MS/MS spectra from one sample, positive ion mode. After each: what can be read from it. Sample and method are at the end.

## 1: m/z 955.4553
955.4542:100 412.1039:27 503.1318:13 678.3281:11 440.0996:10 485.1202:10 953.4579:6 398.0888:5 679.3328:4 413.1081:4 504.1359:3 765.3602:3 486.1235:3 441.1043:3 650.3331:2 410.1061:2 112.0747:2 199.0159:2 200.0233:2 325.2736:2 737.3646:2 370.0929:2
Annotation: Unassigned. Elutes at 12.1 min.

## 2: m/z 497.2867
325.2726:100[C20H37O3+ (C3H9O6P lost)] 326.2764:19 98.9836:17[H4O4P+] 155.0100:10[C3H8O5P+] 95.0854:9[C7H11+] 83.0854:6[C6H11+] 461.2661:5[C23H42O7P+ (2 H2O lost)] 173.0210:5[C3H10O6P+] 97.1005:5[C7H13+] 135.1164:4[C10H15+] 81.0695:4[C6H9+] 84.0805:4 69.0693:4 109.1003:4 121.1013:3 251.2343:3 93.0704:3 129.1022:3 107.0852:3
Annotation: Likely formula C23H45O9P ([M+H]+, ion C23H46O9P+). (p = 0.99). Elutes at 12.2 min.

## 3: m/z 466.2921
325.2731:100[C20H37O3+ (C2H8NO4P lost)] 466.2922:37[C22H45NO7P+ (precursor)] 326.2768:19 448.2816:15[C22H43NO6P+ (H2O lost)] 294.2789:14[C19H36NO+ (C3H9O6P lost)] 95.0849:8[C7H11+] 83.0850:7[C6H11+] 81.0694:6[C6H9+] 405.2397:6[C20H38O6P+ (C2H7NO lost)] 98.9837:6[H4O4P+] 97.1006:6[C7H13+] 121.1005:5[C9H13+] 216.0625:5[C5H15NO6P+] 135.1164:5[C10H15+] 109.1005:4 69.0693:4 449.2852:3 155.0099:3 93.0692:3 107.0848:3 295.2814:2 251.2361:2
Annotation: lysophosphatidylethanolamine; LPE 17:1; C22H44NO7P; [M+H]+. Elutes at 12.4 min.

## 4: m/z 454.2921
313.2728:100[C19H37O3+ (C2H8NO4P lost)] 454.2917:32[C21H45NO7P+ (precursor)] 314.2762:18 282.2784:17[C18H36NO+ (C3H9O6P lost)] 436.2809:16[C21H43NO6P+ (H2O lost)] 393.2391:8[C19H38O6P+ (C2H7NO lost)] 85.1006:6[C6H13+] 95.0849:6[C7H11+] 98.9835:6[H4O4P+] 216.0622:5[C5H15NO6P+] 71.0847:4 155.0097:3 437.2847:3 283.2814:3 109.1006:3 81.0693:3 83.0850:2 97.1006:2 173.0206:2 394.2436:1 198.0521:1 123.1164:1
Annotation: Lipid: LPE 16:0 (C21H44NO7P, [M+H]+). Elutes at 12.7 min.

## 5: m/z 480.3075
339.2886:100[C21H39O3+ (C2H8NO4P lost)] 480.3077:50[C23H47NO7P+ (precursor)] 462.2972:20[C23H45NO6P+ (H2O lost)] 340.2923:19 308.2944:16[C20H38NO+ (C3H9O6P lost)] 95.0850:10[C7H11+] 83.0851:8[C6H11+] 419.2552:7[C21H40O6P+ (C2H7NO lost)] 97.1006:6[C7H13+] 98.9837:6[H4O4P+] 81.0694:5[C6H9+] 216.0627:5[C5H15NO6P+] 109.1009:5[C8H13+] 463.3008:4 155.0099:4[C3H8O5P+] 69.0692:4 121.1008:3 309.2979:3 135.1165:3 265.2524:2 111.1162:2 198.0518:2
Annotation: [M+H]+ of LPE 18:1, C23H46NO7P (rule-based lipid annotation). The chain is known only by its carbons and double bonds. Elutes at 12.9 min.

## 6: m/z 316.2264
136.0752:100[C8H10NO+ (C12H20O lost)] 316.2271:28[C20H30NO2+ (precursor)] 91.0538:13[C7H7+] 119.0485:13[C8H7O+ (C12H23NO lost)] 137.0773:8 95.0863:4
Annotation: The ion is C20H30NO2+. (p = 0.99). Elutes at 13.0 min.

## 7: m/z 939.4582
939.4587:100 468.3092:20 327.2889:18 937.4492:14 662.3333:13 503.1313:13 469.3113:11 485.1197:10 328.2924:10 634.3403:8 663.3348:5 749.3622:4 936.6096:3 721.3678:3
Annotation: No confident match or formula. Elutes at 13.1 min.

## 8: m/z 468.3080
327.2891:100[C20H39O3+ (C2H8NO4P lost)] 468.3076:36[C22H47NO7P+ (precursor)] 328.2924:18 296.2944:17[C19H38NO+ (C3H9O6P lost)] 450.2978:17[C22H45NO6P+ (H2O lost)] 95.0851:8[C7H11+] 85.1008:7[C6H13+] 407.2556:6[C20H40O6P+ (C2H7NO lost)] 98.9836:6[H4O4P+] 216.0631:5[C5H15NO6P+] 109.1007:5[C8H13+] 97.1005:4[C7H13+] 83.0849:4 81.0694:4 451.3007:3 71.0851:3 297.2986:3 155.0102:3 123.1166:2 142.0260:2 173.0207:2 198.0523:2
Annotation: Level 3: LPE 17:0 | C22H46NO7P | [M+H]+. The spectrum gives chain length, not branching or attachment site. Possibly an in-source product of scan 7. Elutes at 13.2 min.

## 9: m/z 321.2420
321.2420:100[C20H33O3+ (precursor)] 109.0646:76[C7H9O+] 165.1267:17[C11H17O+ (C9H16O2 lost)] 95.0848:12[C7H11+] 81.0690:12[C6H9+] 93.0696:9[C7H9+] 289.2159:7[C19H29O2+ (CH4O lost)] 95.0492:7[C6H7O+] 123.0809:7[C8H11O+ (C12H22O2 lost)] 121.0647:7[C8H9O+] 119.0841:6 79.0541:6[C6H7+] 131.0853:6[C10H11+ (C10H22O3 lost)] 107.0851:6[C8H11+] 265.1810:6 110.0680:5 105.0695:5[C8H9+] 91.0538:5[C7H7+] 97.0654:5[C6H9O+] 109.1006:4[C8H13+] 149.0958:4[C10H13O+ (C10H20O2 lost)] 135.0807:4[C9H11O+ (C11H22O2 lost)]
Annotation: The ion is C20H33O3+. (p = 1.00). Elutes at 14.5 min.

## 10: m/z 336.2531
220.1692:100[C14H22NO+ (C6H12O2 lost)] 336.2529:61[C20H34NO3+ (precursor)] 94.0646:17[C6H8N+] 221.1728:14 85.0645:11[C5H9O+] 252.1956:9[C15H26NO2+ (C5H8O lost)] 304.2271:6[C19H30NO2+ (CH4O lost)] 178.1222:5[C11H16NO+ (C9H18O2 lost)] 136.0746:4 82.0653:2
Annotation: Likely formula C20H33NO3 ([M+H]+, ion C20H34NO3+). (p = 0.72). Elutes at 14.6 min.

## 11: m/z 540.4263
540.4245:100[C31H58NO6+ (precursor)] 283.2629:92[C18H35O2+] 340.3208:88[C21H42NO2+] 102.0908:68[C5H12NO+] 123.1164:50[C9H15+] 81.0694:20[C6H9+] 341.3234:16 284.2667:15 84.0803:10[C5H10N+] 95.0849:8[C7H11+] 128.1069:7[C7H14NO+] 103.0939:4 366.3383:3 79.0536:3
Annotation: Likely formula C31H57NO6 ([M+H]+, ion C31H58NO6+). (p = 0.95). Elutes at 15.1 min.
Structure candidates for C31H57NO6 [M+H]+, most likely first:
  CCCCCCCCCCCCCCCC(=O)OCCN1C(C)(C)CC(OC(=O)CCC(=O)O)CC1(C)C (in silico) 0.23
  other 0.77

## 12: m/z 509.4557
237.2212:100[C16H29O+] 255.2315:60[C16H31O2+] 219.2103:26[C16H27+] 135.1168:17[C10H15+] 95.0852:16[C7H11+] 83.0853:15[C6H11+] 97.1007:14[C7H13+] 238.2246:14 121.1013:12[C9H13+] 81.0699:11[C6H9+] 149.1318:10[C11H17+] 473.4356:10[C32H57O2+ (2 H2O lost)] 256.2350:8 93.0693:8[C7H9+] 491.4464:7[C32H59O3+ (H2O lost)] 107.0856:7[C8H11+] 163.1484:7[C12H19+] 109.1011:7[C8H13+] 139.1106:7[C9H15O+] 123.1163:7[C9H15+] 153.1270:6[C10H17O+] 199.1692:6[C12H23O2+]
Annotation: The ion is C32H61O4+. (p = 1.00). Elutes at 15.6 min.

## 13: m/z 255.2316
219.2103:100[C16H27+ (2 H2O lost)] 83.0852:78[C6H11+ (C10H20O2 lost)] 237.2214:70[C16H29O+ (H2O lost)] 81.0695:62[C6H9+ (C10H22O2 lost)] 95.0852:60[C7H11+ (C9H20O2 lost)] 135.1166:59[C10H15+ (C6H16O2 lost)] 97.1009:57[C7H13+ (C9H18O2 lost)] 93.0698:52[C7H9+ (C9H22O2 lost)] 149.1324:48 121.1011:46[C9H13+ (C7H18O2 lost)] 97.0645:45[C6H9O+ (C10H22O lost)] 107.0852:42[C8H11+ (C8H20O2 lost)] 139.1113:38[C9H15O+ (C7H16O lost)] 69.0695:38[C5H9+ (C11H22O2 lost)] 125.0955:36[C8H13O+ (C8H18O lost)] 109.1007:34[C8H13+ (C8H18O2 lost)] 153.1272:30[C10H17O+ (C6H14O lost)] 111.0800:30[C7H11O+ (C9H20O lost)] 79.0542:30[C6H7+ (C10H24O2 lost)] 163.1476:28 85.1009:25[C6H13+ (C10H18O2 lost)] 167.1430:25[C11H19O+ (C5H12O lost)]
Annotation: The ion is C16H31O2+. (p = 1.00). Elutes at 15.6 min.

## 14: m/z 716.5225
575.5023:100[C37H67O4+ (C2H8NO4P lost)] 716.5212:48[C39H75NO8P+ (precursor)] 576.5066:34 95.0851:23[C7H11+] 121.1010:18[C9H13+] 135.1163:15[C10H15+] 83.0851:15[C6H11+] 81.0696:15[C6H9+] 97.1008:15[C7H13+] 109.1009:14[C8H13+] 280.2631:11[C18H34NO+] 237.2217:9[C16H29O+] 265.2528:9[C18H33O+] 115.0867:8 149.1320:8[C11H17+] 111.1165:7[C8H15+] 577.5087:7 123.1167:7[C9H15+] 311.2583:6[C19H35O3+] 107.0856:5[C8H11+] 93.0695:5[C7H9+] 69.0700:5[C5H9+]
Annotation: PE 34:2, C39H74NO8P, [M+H]+; phosphatidylethanolamine by its class-specific fragments. Elutes at 15.6 min.

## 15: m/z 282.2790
282.2787:100[C18H36NO+ (precursor)] 83.0852:21[C6H11+ (C12H25NO lost)] 265.2530:18[C18H33O+ (NH3 lost)] 97.1008:17[C7H13+ (C11H23NO lost)] 247.2409:16[C18H31+ (H2O + NH3 lost)] 81.0701:13[C6H9+] 95.0851:12[C7H11+ (C11H25NO lost)] 69.0697:7[C5H9+] 111.1163:7[C8H15+ (C10H21NO lost)] 97.0646:7[C6H9O+ (C12H27N lost)] 121.1014:7[C9H13+ (C9H23NO lost)] 135.1164:7[C10H15+ (C8H21NO lost)] 100.0754:7[C5H10NO+ (C13H26 lost)] 111.0806:7[C7H11O+ (C11H25N lost)] 109.1008:6[C8H13+ (C10H23NO lost)] 252.1246:6 114.0911:6[C6H12NO+ (C12H24 lost)] 107.0855:6[C8H11+ (C10H25NO lost)] 222.1159:6 93.0696:5[C7H9+ (C11H27NO lost)] 86.0595:5[C4H8NO+ (C14H28 lost)] 125.0966:5[C8H13O+ (C10H23N lost)]
Annotation: [M+H]+ of FA 18:1 amide, C18H35NO; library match, given at the level the spectrum supports. Elutes at 15.9 min.

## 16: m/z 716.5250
575.5030:100[C37H67O4+ (C2H8NO4P lost)] 716.5219:51[C39H75NO8P+ (precursor)] 95.0851:36[C7H11+] 576.5068:34 81.0695:29[C6H9+] 83.0853:28[C6H11+] 135.1163:22[C10H15+] 97.1012:22[C7H13+] 121.1009:20[C9H13+] 109.1011:20[C8H13+] 237.2221:15 280.2638:14[C18H34NO+] 115.0863:13 265.2527:12[C18H33O+] 123.1166:12[C9H15+] 149.1329:11[C11H17+] 93.0694:11[C7H9+] 111.1167:11[C8H15+] 311.2585:10[C19H35O3+] 107.0854:9[C8H11+] 69.0696:9[C5H9+] 577.5114:9
Annotation: Level 3: PE 34:2 | C39H74NO8P | [M+H]+. Sum composition; the individual chains are not resolved. Elutes at 16.1 min.

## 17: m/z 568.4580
568.4567:100[C33H62NO6+ (precursor)] 368.3527:64[C23H46NO2+] 311.2941:55[C20H39O2+] 123.1163:39[C9H15+] 102.0913:37[C5H12NO+] 81.0695:13[C6H9+] 369.3556:12 312.2978:12 84.0807:8[C5H10N+] 95.0851:4[C7H11+] 124.1193:4
Annotation: Likely formula C33H61NO6 ([M+H]+, ion C33H62NO6+). (p = 0.97). Elutes at 16.6 min.
Structure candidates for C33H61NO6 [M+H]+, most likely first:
  CCCCCCCCCCCCCCCCCC(=O)OCCN1C(C)(C)CC(OC(=O)CCC(=O)O)CC1(C)C (in silico) 0.22
  other 0.78

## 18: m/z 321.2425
321.2418:100[C20H33O3+ (precursor)] 109.0645:74[C7H9O+] 95.0852:12[C7H11+] 93.0695:11[C7H9+] 81.0697:10[C6H9+] 289.2161:9[C19H29O2+ (CH4O lost)] 165.1274:9[C11H17O+ (C9H16O2 lost)] 265.1794:7 105.0694:6[C8H9+] 121.0640:6[C8H9O+] 119.0855:5[C9H11+] 95.0486:5[C6H7O+] 107.0847:5[C8H11+] 79.0536:5[C6H7+] 91.0539:5[C7H7+] 110.0680:5 121.1003:4[C9H13+] 123.0797:4[C8H11O+ (C12H22O2 lost)] 147.1165:4[C11H15+ (C9H18O3 lost)] 109.1004:4[C8H13+] 145.1013:3[C11H13+ (C9H20O3 lost)] 97.0642:3[C6H9O+]
Annotation: Level 3: related to FA 18:3 methyl ester, with +CO (+27.9949 Da). That gives C20H32O3 ([M+H]+). Treat the relationship as a lead only. Elutes at 16.7 min.

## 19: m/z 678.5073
115.0863:100 537.4874:57[C34H65O4+ (C2H8NO4P lost)] 116.0701:24[C5H10NO2+] 70.0648:21[C4H8N+] 95.0853:18[C7H11+] 109.1008:17[C8H13+] 538.4896:17 678.5082:17[C36H73NO8P+ (precursor)] 81.0701:11[C6H9+] 97.1005:9[C7H13+] 378.3008:9 123.1168:8[C9H15+] 133.0974:8 85.1006:7[C6H13+] 83.0851:6[C6H11+] 159.0758:6
Annotation: PE 31:0, C36H72NO8P, [M+H]+; phosphatidylethanolamine by its class-specific fragments. Sum composition; the individual chains are not resolved. Elutes at 16.9 min.

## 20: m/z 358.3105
105.0694:100[C8H9+] 358.3096:58[C24H40NO+ (precursor)] 122.0961:14[C8H12N+] 106.0729:8 79.0541:4[C6H7+] 103.0540:4[C8H7+] 83.0850:2 81.0692:2 148.0751:2 95.0852:2 77.0381:2 69.0695:1 93.0693:1
Annotation: Likely formula C24H39NO ([M+H]+, ion C24H40NO+). (p = 0.95). Elutes at 16.9 min.

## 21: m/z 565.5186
265.2523:100[C18H33O+] 283.2624:68[C18H35O2+] 83.0853:22[C6H11+] 95.0854:22[C7H11+] 247.2429:18 135.1162:16[C10H15+] 266.2571:16 97.1010:16[C7H13+] 109.1008:15[C8H13+] 81.0701:14[C6H9+] 284.2659:13 121.1013:12[C9H13+] 111.1164:10[C8H15+] 149.1328:10[C11H17+] 563.5009:10 163.1477:9[C12H19+] 85.1009:8[C6H13+] 529.4968:8[C36H65O2+ (2 H2O lost)] 153.1279:8[C10H17O+] 107.0855:8 123.1161:7[C9H15+] 125.0954:7[C8H13O+]
Annotation: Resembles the [M+H]+ spectrum of DG 36:2 (m/z 621.5453); the precursor differs by -C3H4O. Formula C36H68O4, [M+H]+. The scaffold is a hypothesis. Elutes at 17.1 min.

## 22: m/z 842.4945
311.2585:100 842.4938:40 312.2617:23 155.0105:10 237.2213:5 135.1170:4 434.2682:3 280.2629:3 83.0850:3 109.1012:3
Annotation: Unassigned. Elutes at 17.2 min.

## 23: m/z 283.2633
83.0853:100[C6H11+] 95.0853:96[C7H11+ (C11H24O2 lost)] 97.1008:80[C7H13+ (C11H22O2 lost)] 247.2404:79[C18H31+ (2 H2O lost)] 93.0694:76[C7H9+ (C11H26O2 lost)] 88.0756:75 102.0909:68 81.0695:61[C6H9+] 107.0853:57[C8H11+ (C10H24O2 lost)] 121.1012:53[C9H13+ (C9H22O2 lost)] 97.0638:52[C6H9O+ (C12H26O lost)] 125.0948:49[C8H13O+ (C10H22O lost)] 69.0694:48[C5H9+] 109.1003:47[C8H13+ (C10H22O2 lost)] 139.1125:42 135.1158:39[C10H15+ (C8H20O2 lost)] 265.2526:38[C18H33O+ (H2O lost)] 79.0535:35[C6H7+] 85.1010:34[C6H13+ (C12H22O2 lost)] 163.1483:33 149.1315:30[C11H17+ (C7H18O2 lost)] 153.1275:28[C10H17O+ (C8H18O lost)]
Annotation: The ion is C18H35O2+. (p = 1.00). Elutes at 17.2 min.

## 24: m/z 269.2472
219.2103:100[C16H27+ (CH6O2 lost)] 237.2211:73[C16H29O+ (CH4O lost)] 83.0852:45[C6H11+ (C11H22O2 lost)] 135.1167:36[C10H15+ (C7H18O2 lost)] 97.1009:35[C7H13+ (C10H20O2 lost)] 95.0853:35[C7H11+ (C10H22O2 lost)] 121.1010:34[C9H13+ (C8H20O2 lost)] 81.0695:33[C6H9+ (C11H24O2 lost)] 93.0698:32[C7H9+ (C10H24O2 lost)] 149.1321:27 107.0853:26[C8H11+ (C9H22O2 lost)] 97.0645:26[C6H9O+ (C11H24O lost)] 269.2471:24[C17H33O2+ (precursor)] 69.0695:22[C5H9+] 79.0539:21[C6H7+ (C11H26O2 lost)] 109.1010:19[C8H13+ (C9H20O2 lost)] 163.1481:18 220.2135:18 123.1165:15[C9H15+ (C8H18O2 lost)] 111.1167:15[C8H15+ (C9H18O2 lost)] 111.0800:15[C7H11O+ (C10H22O lost)] 139.1115:12[C9H15O+ (C8H18O lost)]
Annotation: The ion is C17H33O2+. Likely class: Fatty Acyls. May be an in-source fragment. (p = 1.00). Elutes at 18.0 min.

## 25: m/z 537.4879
269.2471:100[C17H33O2+] 237.2210:65[C16H29O+] 219.2103:44[C16H27+] 270.2509:16 135.1167:15[C10H15+] 121.1008:12[C9H13+] 149.1322:12[C11H17+] 97.1007:11[C7H13+] 238.2245:11 83.0852:10[C6H11+] 95.0853:9[C7H11+] 123.1164:8[C9H15+] 109.1012:8[C8H13+] 220.2143:7 107.0854:7[C8H11+] 81.0693:6[C6H9+] 97.0646:6[C6H9O+] 163.1477:6[C12H19+] 111.1164:6[C8H15+] 139.1117:6[C9H15O+] 137.1318:6[C10H17+] 125.0959:6[C8H13O+]
Annotation: The ion is C34H65O4+. (p = 0.99). Elutes at 18.0 min.

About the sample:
Organism or sample type: Vibrio coralliilyticus
Acquired on: impact II
Preparation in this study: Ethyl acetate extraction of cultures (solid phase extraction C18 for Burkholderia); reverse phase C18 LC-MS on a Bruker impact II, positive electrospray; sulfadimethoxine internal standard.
Material: bacterial culture from coral isolate
Extract: fresh (wet) material
